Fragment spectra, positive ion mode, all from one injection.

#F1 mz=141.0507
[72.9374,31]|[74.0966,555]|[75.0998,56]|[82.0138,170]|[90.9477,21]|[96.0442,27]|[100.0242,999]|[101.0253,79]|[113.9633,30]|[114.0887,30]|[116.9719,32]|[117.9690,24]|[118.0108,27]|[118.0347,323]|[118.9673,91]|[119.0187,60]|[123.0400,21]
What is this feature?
No annotation. Retention 0.2 min.

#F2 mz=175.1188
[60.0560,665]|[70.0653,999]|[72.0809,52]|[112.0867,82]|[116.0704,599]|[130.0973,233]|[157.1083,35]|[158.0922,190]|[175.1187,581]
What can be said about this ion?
Arginine, C6H14N4O2, [M+H]+, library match (level 2). SMILES N=C(N)NCCCC(N)C(=O)O Isomers are not excluded. (Organic acids and derivatives > Carboxylic acids and derivatives). Retention 0.2 min.
Assigned peaks: m/z 70.0653 C4H8N+ (loss of C2H7N3O2) | m/z 72.0809 C4H10N+ (loss of C2H5N3O2) | m/z 112.0867 C5H10N3+ (loss of CH5NO2) | m/z 116.0704 C5H10NO2+ from *CCCC(N)C(=O)O | m/z 130.0973 C5H12N3O+ (loss of CH3NO) | m/z 157.1083 C6H13N4O+ (loss of H2O) | m/z 158.0922 C6H12N3O2+ (loss of NH3) | m/z 175.1187 C6H15N4O2+ precursor

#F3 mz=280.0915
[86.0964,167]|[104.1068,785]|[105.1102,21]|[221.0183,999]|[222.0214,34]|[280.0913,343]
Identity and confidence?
[M+Na]+ of C8H20NO6P: Glycero-3-phosphocholine, C[N+](C)(C)CCOP(=O)([O-])OCC(O)CO. Class: Glycerophospholipids. Confidence 0.98. Retention 0.3 min.
Chance of each structure for C8H20NO6P [M+Na]+: Glycero-3-phosphocholine, C[N+](C)(C)CCOP(=O)([O-])OCC(O)CO 0.98 | other 0.02
Assigned peaks: m/z 86.0964 C5H12N+ (loss of C3H8NaO6P) | m/z 104.1068 C5H14NO+ choline | m/z 221.0183 C5H11NaO6P+ from *CCOP(=O)([O-])OCC(O)CO | m/z 280.0913 C8H20NNaO6P+ precursor

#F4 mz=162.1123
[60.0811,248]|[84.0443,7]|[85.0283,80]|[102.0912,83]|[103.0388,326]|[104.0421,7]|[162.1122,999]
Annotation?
Composition C7H16NO3+; not identified further. Confidence 1.00. Retention 0.3 min.
Assigned peaks: m/z 60.0811 C3H10N+ (loss of C4H6O3) | m/z 85.0283 C4H5O2+ (loss of C3H11NO) | m/z 102.0912 C5H12NO+ (loss of C2H4O2) | m/z 103.0388 C4H7O3+ (loss of C3H9N) | m/z 162.1122 C7H16NO3+ precursor

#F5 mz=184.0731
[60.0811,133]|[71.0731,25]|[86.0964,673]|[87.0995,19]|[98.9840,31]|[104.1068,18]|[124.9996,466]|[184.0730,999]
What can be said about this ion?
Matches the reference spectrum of Phosphocholine. Formula C5H15NO4P, ion [M]+, structure C[N+](C)(C)CCOP(=O)(O)O. Regioisomers cannot be ruled out by MS2. Belongs to Organonitrogen compounds. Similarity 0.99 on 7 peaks. Retention 0.3 min.
Assigned peaks: m/z 60.0811 C3H10N+ protonated trimethylamine | m/z 86.0964 C5H12N+ (loss of H3PO4) | m/z 98.9840 H4O4P+ (loss of C5H11N) | m/z 104.1068 C5H14NO+ choline | m/z 124.9996 C2H6O4P+ (loss of C3H9N) | m/z 184.0730 C5H15NO4P+ precursor

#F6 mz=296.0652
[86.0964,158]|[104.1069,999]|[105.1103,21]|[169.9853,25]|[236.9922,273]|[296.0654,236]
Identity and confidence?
[M+K]+ of C8H20NO6P: Glycero-3-phosphocholine, C[N+](C)(C)CCOP(=O)([O-])OCC(O)CO. Class: Glycerophospholipids. Confidence 0.95. Retention 0.3 min.
Chance of each structure for C8H20NO6P [M+K]+: Glycero-3-phosphocholine, C[N+](C)(C)CCOP(=O)([O-])OCC(O)CO 0.95 | other 0.05
Assigned peaks: m/z 86.0964 C5H12N+ | m/z 104.1069 C5H14NO+ choline | m/z 236.9922 C5H11KO6P+ from *CCOP(=O)([O-])OCC(O)CO | m/z 296.0654 C8H20KNO6P+ precursor

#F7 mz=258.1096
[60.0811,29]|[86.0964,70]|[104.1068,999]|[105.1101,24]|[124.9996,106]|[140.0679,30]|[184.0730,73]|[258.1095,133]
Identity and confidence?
[M]+, C8H21NO6P, C[N+](C)(C)CCOP(=O)(O)OCC(O)CO, Glycero-3-phosphocholine [level 2]. Class: Lipids and lipid-like molecules / Glycerophospholipids. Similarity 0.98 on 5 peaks. Retention 0.3 min.
Assigned peaks: m/z 60.0811 C3H10N+ (loss of C5H11O6P) | m/z 86.0964 C5H12N+ (loss of C3H9O6P) | m/z 104.1068 C5H14NO+ (loss of C3H7O5P) | m/z 124.9996 C2H6O4P+ (loss of C6H15NO2) | m/z 184.0730 C5H15NO4P+ (loss of C3H6O2) | m/z 258.1095 C8H21NO6P+ precursor

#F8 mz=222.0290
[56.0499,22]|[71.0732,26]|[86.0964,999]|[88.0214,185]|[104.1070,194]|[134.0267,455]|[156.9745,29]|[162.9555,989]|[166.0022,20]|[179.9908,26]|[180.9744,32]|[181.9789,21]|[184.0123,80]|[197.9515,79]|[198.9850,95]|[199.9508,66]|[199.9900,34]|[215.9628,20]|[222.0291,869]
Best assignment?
Composition C5H14KNO4P+; not identified further. This ion alone may not settle the call. Confidence 0.93. Retention 0.3 min.
Assigned peaks: m/z 86.0964 C5H12N+ (loss of H2KO4P) | m/z 104.1070 C5H14NO+ (loss of KO3P) | m/z 162.9555 C2H5KO4P+ (loss of C3H9N) | m/z 222.0291 C5H14KNO4P+ precursor

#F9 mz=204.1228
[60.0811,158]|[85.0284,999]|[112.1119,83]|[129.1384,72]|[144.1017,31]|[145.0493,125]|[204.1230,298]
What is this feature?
Composition C9H18NO4+; not identified further. Class: Carboxylic acids and derivatives. Confidence 1.00. Retention 0.3 min.
Assigned peaks: m/z 60.0811 C3H10N+ (loss of C6H8O4) | m/z 85.0284 C4H5O2+ (loss of C5H13NO2) | m/z 112.1119 C7H14N+ (loss of C2H4O4) | m/z 145.0493 C6H9O4+ (loss of C3H9N) | m/z 204.1230 C9H18NO4+ precursor

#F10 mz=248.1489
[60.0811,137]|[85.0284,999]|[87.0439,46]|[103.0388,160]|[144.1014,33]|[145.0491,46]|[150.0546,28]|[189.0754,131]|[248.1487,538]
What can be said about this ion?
Lipid CAR 4:0;O (C11H21NO5, [M+H]+), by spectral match. Compound class: acylcarnitine. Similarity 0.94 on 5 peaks. Retention 0.3 min.
Assigned peaks: m/z 60.0811 C3H10N+ (loss of C8H12O5) | m/z 85.0284 C4H5O2+ (loss of C7H17NO3) | m/z 103.0388 C4H7O3+ (loss of C7H15NO2) | m/z 144.1014 C7H14NO2+ (loss of C4H8O3) | m/z 189.0754 C8H13O5+ (loss of C3H9N) | m/z 248.1487 C11H22NO5+ precursor

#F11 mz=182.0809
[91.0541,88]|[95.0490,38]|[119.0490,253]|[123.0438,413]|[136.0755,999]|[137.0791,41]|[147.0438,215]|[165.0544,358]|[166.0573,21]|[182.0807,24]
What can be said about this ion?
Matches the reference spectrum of Tyrosine. Formula C9H11NO3, ion [M+H]+, structure NC(Cc1ccc(O)cc1)C(=O)O. (Carboxylic acids and derivatives). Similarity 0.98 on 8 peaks. Retention 0.3 min.
Assigned peaks: m/z 91.0541 C7H7+ (loss of C2H5NO3) | m/z 95.0490 C6H7O+ (loss of C3H5NO2) | m/z 119.0490 C8H7O+ (loss of CH5NO2) | m/z 123.0438 C7H7O2+ (loss of C2H5NO) | m/z 136.0755 C8H10NO+ (loss of CH2O2) | m/z 147.0438 C9H7O2+ (loss of H2O + NH3) | m/z 165.0544 C9H9O3+ (loss of NH3) | m/z 182.0807 C9H12NO3+ precursor

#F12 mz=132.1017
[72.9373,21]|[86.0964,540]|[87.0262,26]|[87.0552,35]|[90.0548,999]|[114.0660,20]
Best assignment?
Ion C6H14NO2+, likely [M+H]+ of C6H13NO2; structure open. Class: Carboxylic acids and derivatives. Confidence 0.98. Retention 0.4 min.
Chance of each structure for C6H13NO2 [M+H]+: 2-(propan-2-ylamino)propanoic acid, CC(C)NC(C)C(=O)O 0.05 | Leucine, CC(C)CC(N)C(=O)O 0.05 | other 0.90
Assigned peaks: m/z 86.0964 C5H12N+ (loss of CH2O2) | m/z 90.0548 C3H8NO2+ (loss of C3H6)

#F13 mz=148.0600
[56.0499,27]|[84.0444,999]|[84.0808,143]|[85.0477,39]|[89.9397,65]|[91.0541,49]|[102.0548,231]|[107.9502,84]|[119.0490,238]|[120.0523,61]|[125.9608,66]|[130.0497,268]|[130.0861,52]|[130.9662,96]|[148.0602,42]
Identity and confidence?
[M+H]+ of C5H9NO4: glutamic acid, NC(CCC(=O)O)C(=O)O. Class: Carboxylic acids and derivatives. Confidence 0.93. Retention 0.4 min.
Chance of each structure for C5H9NO4 [M+H]+: glutamic acid, NC(CCC(=O)O)C(=O)O 0.93 | other 0.07
Assigned peaks: m/z 84.0444 C4H6NO+ (loss of CH2O2 + H2O) | m/z 102.0548 C4H8NO2+ (loss of CH2O2) | m/z 130.0497 C5H8NO3+ (loss of H2O) | m/z 148.0602 C5H10NO4+ precursor

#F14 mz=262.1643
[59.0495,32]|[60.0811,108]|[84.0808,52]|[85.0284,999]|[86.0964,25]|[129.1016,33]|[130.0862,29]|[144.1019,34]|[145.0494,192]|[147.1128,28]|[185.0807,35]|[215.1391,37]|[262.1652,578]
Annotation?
Fragments are those of a acylcarnitine. Mass fits CAR 5:0;O, C12H23NO5, as [M+H]+. Only the carbons, unsaturation and extra oxygens of the chain are known. Retention 0.4 min.
Assigned peaks: m/z 60.0811 C3H10N+ | m/z 84.0808 C5H10N+ (loss of C7H14O5) | m/z 85.0284 C4H5O2+ (loss of C8H19NO3) | m/z 145.0494 C6H9O4+ (loss of C6H15NO) | m/z 262.1652 C12H24NO5+ precursor

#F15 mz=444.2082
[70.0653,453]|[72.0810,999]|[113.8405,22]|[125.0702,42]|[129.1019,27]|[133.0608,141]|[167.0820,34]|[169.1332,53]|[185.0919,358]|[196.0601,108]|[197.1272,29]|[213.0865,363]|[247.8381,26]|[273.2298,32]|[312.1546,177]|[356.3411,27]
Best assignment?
Ion C18H30N5O8+, likely [M+H]+ of C18H29N5O8; structure open. Class: Polypeptides. Confidence 1.00. Retention 0.4 min.
Chance of each structure for C18H29N5O8 [M+H]+: CC(C)C(NC(=O)C1CCCN1C(=O)C(N)CC(=O)O)C(=O)NC(CC(N)=O)C(=O)O (in silico) 0.18 | other 0.82
Assigned peaks: m/z 70.0653 C4H8N+ | m/z 72.0810 C4H10N+ | m/z 125.0702 C6H9N2O+ | m/z 133.0608 C4H9N2O3+ | m/z 169.1332 C9H17N2O+ | m/z 185.0919 C8H13N2O3+ | m/z 196.0601 C9H10NO4+ | m/z 213.0865 C9H13N2O4+ | m/z 312.1546 C14H22N3O5+ (loss of C4H8N2O3)

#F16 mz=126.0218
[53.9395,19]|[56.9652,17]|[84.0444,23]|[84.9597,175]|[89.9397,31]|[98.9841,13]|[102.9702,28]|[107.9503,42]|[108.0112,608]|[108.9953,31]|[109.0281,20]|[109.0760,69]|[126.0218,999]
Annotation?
[M+H]+ of C2H7NO3S: Taurine, NCCS(=O)(=O)O. Class: Organic sulfonic acids and derivatives. Confidence 0.95. Retention 0.4 min.
Chance of each structure for C2H7NO3S [M+H]+: Taurine, NCCS(=O)(=O)O 0.95 | other 0.05
Assigned peaks: m/z 108.0112 C2H6NO2S+ (loss of H2O) | m/z 108.9953 C2H5O3S+ (loss of NH3) | m/z 126.0218 C2H8NO3S+ precursor

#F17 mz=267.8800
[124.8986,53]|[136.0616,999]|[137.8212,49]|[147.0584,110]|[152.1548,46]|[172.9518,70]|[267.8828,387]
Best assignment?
Unassigned. Retention 0.5 min.

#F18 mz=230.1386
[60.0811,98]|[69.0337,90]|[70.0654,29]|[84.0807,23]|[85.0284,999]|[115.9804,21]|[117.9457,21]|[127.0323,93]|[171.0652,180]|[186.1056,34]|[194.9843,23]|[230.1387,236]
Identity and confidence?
CAR 4:1, C11H19NO4, [M+H]+; acylcarnitine by its class-specific fragments. Retention 0.5 min.
Assigned peaks: m/z 60.0811 C3H10N+ (loss of C8H10O4) | m/z 69.0337 C4H5O+ (loss of C7H15NO3) | m/z 85.0284 C4H5O2+ (loss of C7H15NO2) | m/z 171.0652 C8H11O4+ (loss of C3H9N) | m/z 230.1387 C11H20NO4+ precursor

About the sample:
Organism: Mus musculus
Instrument: Q Exactive
Sample metadata: extract: methanol-water (1:1); sex: female; material: ovary; method: C18 reverse phase, positive ESI, Q Exactive
Title: ABX 3D Mouse Plates 17-21
